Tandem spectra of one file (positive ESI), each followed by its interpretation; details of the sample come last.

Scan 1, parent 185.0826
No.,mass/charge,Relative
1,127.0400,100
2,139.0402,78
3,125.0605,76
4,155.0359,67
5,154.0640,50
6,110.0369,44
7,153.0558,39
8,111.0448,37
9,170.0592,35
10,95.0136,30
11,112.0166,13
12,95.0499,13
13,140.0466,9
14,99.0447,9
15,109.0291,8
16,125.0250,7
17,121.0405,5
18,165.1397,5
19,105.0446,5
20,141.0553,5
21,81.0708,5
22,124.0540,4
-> C9H13O4+; most likely C9H12O4 as [M+H]+. No structure assigned. (p = 0.98). RT 2.9 min.
Structure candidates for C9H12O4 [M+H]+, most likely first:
- 0.18 3,4,5-Trimethoxyphenol, COc1cc(O)cc(OC)c1OC
- 0.18 2,4,5-trimethoxyphenol, COc1cc(OC)c(OC)cc1O
- 0.06 2,3,5-trimethoxyphenol, COc1cc(O)c(OC)c(OC)c1
- 0.05 2,4,6-trimethoxycyclohexa-2,5-dien-1-one, COC1=CC(OC)C=C(OC)C1=O
- 0.53 something else

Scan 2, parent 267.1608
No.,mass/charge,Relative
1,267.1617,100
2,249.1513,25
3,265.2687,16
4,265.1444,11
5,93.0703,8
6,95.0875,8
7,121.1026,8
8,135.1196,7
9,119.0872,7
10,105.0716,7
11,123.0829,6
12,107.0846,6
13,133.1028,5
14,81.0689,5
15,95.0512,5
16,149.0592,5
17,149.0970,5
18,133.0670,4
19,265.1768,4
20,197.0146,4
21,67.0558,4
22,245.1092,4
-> Ion formula C15H23O4+; adduct and structure open. (p = 0.91). RT 5.5 min.
Structure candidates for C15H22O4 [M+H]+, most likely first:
- 0.14 CC1=COC2OC3(C)CCC4C(C)CCC1C24OO3
- 0.86 something else

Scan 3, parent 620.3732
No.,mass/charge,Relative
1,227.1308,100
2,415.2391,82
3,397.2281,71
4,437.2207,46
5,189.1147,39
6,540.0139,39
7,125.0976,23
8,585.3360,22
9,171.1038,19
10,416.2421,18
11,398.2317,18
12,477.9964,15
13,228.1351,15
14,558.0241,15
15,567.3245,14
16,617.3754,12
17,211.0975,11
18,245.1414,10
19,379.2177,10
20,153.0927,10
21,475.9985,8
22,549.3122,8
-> Fragments: 549.3122 C30H45O9+, 211.0975 C11H15O4+, 153.0927 C9H13O2+, 125.0976 C8H13O+. Ion formula C30H54NO12+; adduct and structure open. (p = 0.93). RT 5.8 min.

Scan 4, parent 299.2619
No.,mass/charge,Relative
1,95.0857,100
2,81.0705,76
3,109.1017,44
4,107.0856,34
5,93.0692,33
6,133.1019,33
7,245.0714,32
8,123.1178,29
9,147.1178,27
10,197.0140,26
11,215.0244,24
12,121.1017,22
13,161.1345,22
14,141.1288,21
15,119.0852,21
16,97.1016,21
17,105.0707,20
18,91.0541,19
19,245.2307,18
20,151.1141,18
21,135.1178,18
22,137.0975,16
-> Ion formula C18H35O3+; adduct and structure open. (p = 0.99). RT 6.1 min.
Structure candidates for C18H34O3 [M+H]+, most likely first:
- 0.27 FA 18:1+1O, CCCCCCCCC1OC1CCCCCCCC(=O)O
- 0.73 something else

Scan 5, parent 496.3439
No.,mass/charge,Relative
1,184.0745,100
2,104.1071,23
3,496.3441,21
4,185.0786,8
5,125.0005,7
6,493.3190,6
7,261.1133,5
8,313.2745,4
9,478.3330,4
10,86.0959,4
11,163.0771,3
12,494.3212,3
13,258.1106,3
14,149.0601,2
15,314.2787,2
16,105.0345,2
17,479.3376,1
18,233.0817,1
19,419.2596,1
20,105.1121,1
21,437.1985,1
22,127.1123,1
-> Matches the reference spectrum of LPC 16:0: C24H50NO7P, ion [M+H]+. Compound class: lysophosphatidylcholine. RT 6.5 min.

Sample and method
Species: Homo sapiens
Acquired on: impact
Sample metadata: method: C18 reverse phase, positive ESI, Bruker Maxis Impact; extract: methanol-water (1:1); clinical group: healthy; material: feces
Dataset: SEED Grants - - Fecal
Tags: GNPS, SEED Grants, Metabolomics, Fecal
